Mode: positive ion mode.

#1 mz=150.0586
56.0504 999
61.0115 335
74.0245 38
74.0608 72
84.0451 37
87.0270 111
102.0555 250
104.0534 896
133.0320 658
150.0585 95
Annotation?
[M+H]+, C5H11NO2S, S(C)CCC(N)C(=O)O, Methionine [level 2]. (Carboxylic acids and derivatives).
Fragment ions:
- m/z 56.0504 C3H6N+
- m/z 61.0115 C2H5S+
- m/z 74.0245 C2H4NO2+
- m/z 74.0608 C3H8NO+
- m/z 84.0451 C4H6NO+
- m/z 87.0270 C4H7S+
- m/z 102.0555 C4H8NO2+
- m/z 104.0534 C4H10NS+
- m/z 133.0320 C5H9O2S+
- m/z 150.0585 C5H12NO2S+ precursor

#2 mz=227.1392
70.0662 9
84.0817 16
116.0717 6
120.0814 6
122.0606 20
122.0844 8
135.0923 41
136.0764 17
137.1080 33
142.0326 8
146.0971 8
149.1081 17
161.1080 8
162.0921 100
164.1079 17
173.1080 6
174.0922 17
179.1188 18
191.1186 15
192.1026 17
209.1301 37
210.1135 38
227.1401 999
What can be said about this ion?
Ion C11H19N2O3+, likely [M+H]+ of C11H18N2O3; structure open. Confidence 0.95.
Fragment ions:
- m/z 70.0662 C4H8N+
- m/z 84.0817 C5H10N+
- m/z 116.0717 C5H10NO2+
- m/z 120.0814 C8H10N+
- m/z 122.0606 C7H8NO+
- m/z 135.0923 C8H11N2+
- m/z 136.0764 C8H10NO+
- m/z 137.1080 C8H13N2+
- m/z 146.0971 C10H12N+
- m/z 149.1081 C9H13N2+
- m/z 161.1080 C10H13N2+
- m/z 162.0921 C10H12NO+
- m/z 164.1079 C10H14NO+
- m/z 173.1080 C11H13N2+
- m/z 174.0922 C11H12NO+
- m/z 179.1188 C10H15N2O+
- m/z 191.1186 C11H15N2O+
- m/z 192.1026 C11H14NO2+
- m/z 209.1301 C11H17N2O2+
- m/z 210.1135 C11H16NO3+
- m/z 227.1401 C11H19N2O3+ precursor

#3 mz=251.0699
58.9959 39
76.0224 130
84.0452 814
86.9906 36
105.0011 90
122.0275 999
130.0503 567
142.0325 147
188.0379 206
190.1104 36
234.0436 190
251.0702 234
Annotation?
Level 2: gamma-Glutamylcysteine | C8H14N2O5S | [M+H]+ | NC(CCC(=O)NC(CS)C(=O)O)C(=O)O. (Organic acids and derivatives > Carboxylic acids and derivatives). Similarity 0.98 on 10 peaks.
Fragment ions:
- m/z 76.0224 C2H6NS+
- m/z 84.0452 C4H6NO+
- m/z 86.9906 C3H3OS+
- m/z 105.0011 C3H5O2S+
- m/z 122.0275 C3H8NO2S+
- m/z 130.0503 C5H8NO3+ (*C(=O)CCC(N)C(=O)O)
- m/z 142.0325 C6H8NOS+
- m/z 188.0379 C7H10NO3S+
- m/z 234.0436 C8H12NO5S+
- m/z 251.0702 C8H15N2O5S+ precursor

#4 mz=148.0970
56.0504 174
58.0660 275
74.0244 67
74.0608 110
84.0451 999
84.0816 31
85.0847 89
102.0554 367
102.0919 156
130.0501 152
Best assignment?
The ion is C6H14NO3+. Likely class: Carboxylic acids and derivatives. Confidence 1.00.
Fragment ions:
- m/z 56.0504 C3H6N+
- m/z 58.0660 C3H8N+
- m/z 74.0244 C2H4NO2+
- m/z 74.0608 C3H8NO+
- m/z 84.0451 C4H6NO+
- m/z 102.0554 C4H8NO2+
- m/z 102.0919 C5H12NO+

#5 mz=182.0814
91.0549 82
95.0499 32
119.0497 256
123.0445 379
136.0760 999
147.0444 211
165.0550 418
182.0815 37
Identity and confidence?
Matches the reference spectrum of Tyrosine. Formula C9H11NO3, ion [M+H]+, structure NC(Cc1ccc(O)cc1)C(=O)O. Belongs to Organic acids and derivatives > Carboxylic acids and derivatives. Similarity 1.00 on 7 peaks.
Fragment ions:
- m/z 91.0549 C7H7+
- m/z 95.0499 C6H7O+
- m/z 119.0497 C8H7O+
- m/z 123.0445 C7H7O2+
- m/z 136.0760 C8H10NO+
- m/z 147.0444 C9H7O2+
- m/z 165.0550 C9H9O3+
- m/z 182.0815 C9H12NO3+ precursor

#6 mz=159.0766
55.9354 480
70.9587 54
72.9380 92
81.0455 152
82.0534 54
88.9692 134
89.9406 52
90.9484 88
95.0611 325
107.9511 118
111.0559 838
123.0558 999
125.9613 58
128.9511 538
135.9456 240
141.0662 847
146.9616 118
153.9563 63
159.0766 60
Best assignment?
The ion is C6H11N2O3+. Another ion of the same compound would help confirm this. Confidence 0.98.
Fragment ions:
- m/z 81.0455 C4H5N2+
- m/z 95.0611 C5H7N2+
- m/z 111.0559 C5H7N2O+
- m/z 123.0558 C6H7N2O+
- m/z 141.0662 C6H9N2O2+
- m/z 159.0766 C6H11N2O3+ precursor

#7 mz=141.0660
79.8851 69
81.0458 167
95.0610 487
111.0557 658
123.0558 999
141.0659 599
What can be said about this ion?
The ion is C6H9N2O2+. Confidence 1.00.
Fragment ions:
- m/z 81.0458 C4H5N2+
- m/z 95.0610 C5H7N2+
- m/z 111.0557 C5H7N2O+
- m/z 123.0558 C6H7N2O+
- m/z 141.0659 C6H9N2O2+ precursor

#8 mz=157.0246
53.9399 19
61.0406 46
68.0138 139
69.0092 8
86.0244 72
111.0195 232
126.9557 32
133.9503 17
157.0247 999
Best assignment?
Ion C5H5N2O4+, likely [M+H]+ of C5H4N2O4; structure open. Likely class: Diazines. Confidence 0.97.
Candidates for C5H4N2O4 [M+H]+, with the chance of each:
- Orotic acid, O=C(O)c1cc(O)nc(O)n1, p=35%
- 5-hydroxy-6-oxo-1H-pyrimidine-2-carboxylic acid, O=C(O)c1ncc(O)c(=O)[nH]1, p=7%
- 4,6-dioxo-1H-pyrimidine-2-carboxylic acid, O=C1CC(=O)NC(C(=O)O)=N1 (in silico), p=3%
- none of these, p=55%
Fragment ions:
- m/z 68.0138 C3H2NO+
- m/z 86.0244 C3H4NO2+
- m/z 111.0195 C4H3N2O2+
- m/z 157.0247 C5H5N2O4+ precursor

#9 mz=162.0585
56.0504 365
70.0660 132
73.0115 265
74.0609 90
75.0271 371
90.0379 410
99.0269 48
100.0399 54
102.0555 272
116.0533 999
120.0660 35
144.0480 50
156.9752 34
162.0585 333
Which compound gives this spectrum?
The ion is C6H12NO2S+. Confidence 0.99.
Candidates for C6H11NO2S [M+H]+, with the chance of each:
- 2-methyl-1,3-thiazinane-4-carboxylic acid, CC1NC(C(=O)O)CCS1, p=7%
- 2-(ethenylamino)-4-sulfanylbutanoic acid, C=CNC(CCS)C(=O)O, p=6%
- O=C1SCCC1NCCO (in silico), p=5%
- none of these, p=82%
Fragment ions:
- m/z 56.0504 C3H6N+
- m/z 70.0660 C4H8N+
- m/z 73.0115 C3H5S+
- m/z 74.0609 C3H8NO+
- m/z 75.0271 C3H7S+
- m/z 90.0379 C3H8NS+
- m/z 99.0269 C5H7S+
- m/z 100.0399 C4H6NO2+
- m/z 102.0555 C4H8NO2+
- m/z 116.0533 C5H10NS+
- m/z 144.0480 C6H10NOS+
- m/z 162.0585 C6H12NO2S+ precursor

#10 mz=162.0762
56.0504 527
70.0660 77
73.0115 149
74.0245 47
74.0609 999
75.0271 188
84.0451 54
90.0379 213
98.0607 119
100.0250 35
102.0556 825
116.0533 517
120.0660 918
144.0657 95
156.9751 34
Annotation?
Ion C6H12NO4+, likely [M+H]+ of C6H11NO4; structure open. Likely class: Carboxylic acids and derivatives. Confidence 0.95.
Candidates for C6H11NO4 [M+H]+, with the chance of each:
- N-acetyl-threonine, CC(=O)NC(C(=O)O)C(C)O, p=34%
- none of these, p=66%
Fragment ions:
- m/z 56.0504 C3H6N+
- m/z 70.0660 C4H8N+
- m/z 74.0245 C2H4NO2+
- m/z 74.0609 C3H8NO+
- m/z 84.0451 C4H6NO+
- m/z 98.0607 C5H8NO+
- m/z 102.0556 C4H8NO2+
- m/z 120.0660 C4H10NO3+
- m/z 144.0657 C6H10NO3+

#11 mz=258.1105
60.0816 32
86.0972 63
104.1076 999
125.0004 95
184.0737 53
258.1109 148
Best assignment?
[M]+ of Glycero-3-phosphocholine (C8H21NO6P); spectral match. C[N+](C)(C)CCOP(=O)(O)OCC(O)CO. Class: Lipids and lipid-like molecules > Glycerophospholipids. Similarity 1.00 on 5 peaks.
Fragment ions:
- m/z 60.0816 C3H10N+
- m/z 86.0972 C5H12N+
- m/z 104.1076 C5H14NO+
- m/z 125.0004 C2H6O4P+
- m/z 184.0737 C5H15NO4P+
- m/z 258.1109 C8H21NO6P+ precursor

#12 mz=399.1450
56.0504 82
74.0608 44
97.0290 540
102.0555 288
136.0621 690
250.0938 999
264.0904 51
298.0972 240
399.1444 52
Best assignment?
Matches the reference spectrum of S-adenosyl-L-methionine. Formula C15H22N6O5S, ion [M+H]+, structure C1(n2cnc3c(N)ncnc32)OC(C[S+](C)CCC(N)C(=O)[O-])C(O)C1O. (Nucleosides, nucleotides, and analogues > 5-deoxyribonucleosides).
Fragment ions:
- m/z 56.0504 C3H6N+
- m/z 74.0608 C3H8NO+
- m/z 97.0290 C5H5O2+
- m/z 102.0555 C4H8NO2+
- m/z 136.0621 C5H6N5+ protonated adenine
- m/z 250.0938 C10H12N5O3+ (*CC1OC(n2cnc3c(N)ncnc32)C(O)C1O)
- m/z 264.0904 C10H18NO5S+ (*C1OC(C[S+](C)CCC(N)C(=O)[O-])C(O)C1O)
- m/z 298.0972 C11H16N5O3S+
- m/z 399.1444 C15H23N6O5S+ precursor

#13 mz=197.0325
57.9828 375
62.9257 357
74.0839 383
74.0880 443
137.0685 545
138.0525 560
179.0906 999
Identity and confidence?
Unknown.

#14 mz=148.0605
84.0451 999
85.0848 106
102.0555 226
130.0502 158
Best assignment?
C5H9NO4, seen as [M+H]+. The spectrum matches glutamic acid, NC(CCC(=O)O)C(=O)O (MSI level 2). Compound class: Carboxylic acids and derivatives.
Fragment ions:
- m/z 84.0451 C4H6NO+
- m/z 102.0555 C4H8NO2+
- m/z 130.0502 C5H8NO3+

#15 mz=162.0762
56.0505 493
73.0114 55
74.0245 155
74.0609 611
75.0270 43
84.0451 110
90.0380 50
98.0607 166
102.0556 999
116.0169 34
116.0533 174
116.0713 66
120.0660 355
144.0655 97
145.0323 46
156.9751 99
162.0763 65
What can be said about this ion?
Ion C6H12NO4+, likely [M+H]+ of C6H11NO4; structure open. Likely class: Carboxylic acids and derivatives. Confidence 0.96.
Candidates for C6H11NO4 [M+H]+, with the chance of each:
- O-Acetyl-L-homoserine, CC(=O)OCCC(N)C(=O)O, p=32%
- none of these, p=68%
Fragment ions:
- m/z 56.0505 C3H6N+
- m/z 74.0245 C2H4NO2+
- m/z 74.0609 C3H8NO+
- m/z 84.0451 C4H6NO+
- m/z 98.0607 C5H8NO+
- m/z 102.0556 C4H8NO2+
- m/z 116.0713 C5H10NO2+
- m/z 120.0660 C4H10NO3+
- m/z 144.0655 C6H10NO3+
- m/z 162.0763 C6H12NO4+ precursor

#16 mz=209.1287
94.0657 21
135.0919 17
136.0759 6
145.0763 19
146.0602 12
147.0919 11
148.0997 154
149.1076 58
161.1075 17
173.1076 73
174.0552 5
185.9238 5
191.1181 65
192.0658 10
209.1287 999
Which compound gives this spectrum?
The ion is C11H17N2O2+. Confidence 0.91.
Fragment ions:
- m/z 94.0657 C6H8N+
- m/z 135.0919 C8H11N2+
- m/z 136.0759 C8H10NO+
- m/z 145.0763 C9H9N2+
- m/z 146.0602 C9H8NO+
- m/z 147.0919 C9H11N2+
- m/z 148.0997 C9H12N2+•
- m/z 149.1076 C9H13N2+
- m/z 161.1075 C10H13N2+
- m/z 173.1076 C11H13N2+
- m/z 191.1181 C11H15N2O+
- m/z 209.1287 C11H17N2O2+ precursor

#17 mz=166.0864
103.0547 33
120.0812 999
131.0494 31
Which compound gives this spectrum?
C9H11NO2, seen as [M+H]+; assigned to Phenylalanine, NC(Cc1ccccc1)C(=O)O. Likely class: Carboxylic acids and derivatives. Confidence 0.94.
Candidates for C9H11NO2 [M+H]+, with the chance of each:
- Phenylalanine, NC(Cc1ccccc1)C(=O)O, p=94%
- none of these, p=6%
Fragment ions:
- m/z 120.0812 C8H10N+ phenylalanine immonium

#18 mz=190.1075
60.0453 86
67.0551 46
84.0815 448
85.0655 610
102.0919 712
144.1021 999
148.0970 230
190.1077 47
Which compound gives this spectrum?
The ion is C8H16NO4+. Confidence 1.00.
Fragment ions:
- m/z 60.0453 C2H6NO+
- m/z 67.0551 C5H7+
- m/z 84.0815 C5H10N+
- m/z 85.0655 C5H9O+
- m/z 102.0919 C5H12NO+
- m/z 144.1021 C7H14NO2+
- m/z 148.0970 C6H14NO3+
- m/z 190.1077 C8H16NO4+ precursor

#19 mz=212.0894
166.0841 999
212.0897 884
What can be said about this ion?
Ion C8H15NNaO4+, likely [M+Na]+ of C8H15NO4; structure open. Another ion of the same compound would help confirm this. Confidence 0.92.
Fragment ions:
- m/z 166.0841 C7H13NNaO2+
- m/z 212.0897 C8H15NNaO4+ precursor

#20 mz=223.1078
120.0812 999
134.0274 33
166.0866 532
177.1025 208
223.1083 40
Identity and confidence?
Glycyl-L-phenylalanine, C11H14N2O3, [M+H]+, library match (level 2). SMILES NCC(=O)NC(Cc1ccccc1)C(=O)O. Belongs to Organic acids and derivatives / Carboxylic acids and derivatives. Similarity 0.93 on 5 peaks.
Fragment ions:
- m/z 120.0812 C8H10N+ phenylalanine immonium
- m/z 166.0866 C9H12NO2+ (*NC(Cc1ccccc1)C(=O)O)
- m/z 177.1025 C10H13N2O+
- m/z 223.1083 C11H15N2O3+ precursor

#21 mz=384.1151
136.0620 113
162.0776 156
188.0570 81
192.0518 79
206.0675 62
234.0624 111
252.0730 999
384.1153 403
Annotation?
Level 2: S-N6-succinyladenosine | C14H17N5O8 | [M+H]+ | O=C(O)CC(Nc1ncnc2c1ncn2C1OC(CO)C(O)C1O)C(=O)O. (Nucleosides, nucleotides, and analogues > Purine nucleosides). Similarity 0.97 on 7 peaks.
Fragment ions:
- m/z 136.0620 C5H6N5+ protonated adenine
- m/z 252.0730 C9H10N5O4+ (*n1cnc2c(NC(CC(=O)O)C(=O)O)ncnc21)
- m/z 384.1153 C14H18N5O8+ precursor

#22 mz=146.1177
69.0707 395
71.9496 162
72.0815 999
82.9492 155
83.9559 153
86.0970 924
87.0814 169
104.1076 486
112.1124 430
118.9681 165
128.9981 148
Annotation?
The ion is C7H16NO2+. Confidence 0.98.
Fragment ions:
- m/z 69.0707 C5H9+
- m/z 72.0815 C4H10N+
- m/z 86.0970 C5H12N+
- m/z 87.0814 C5H11O+
- m/z 104.1076 C5H14NO+
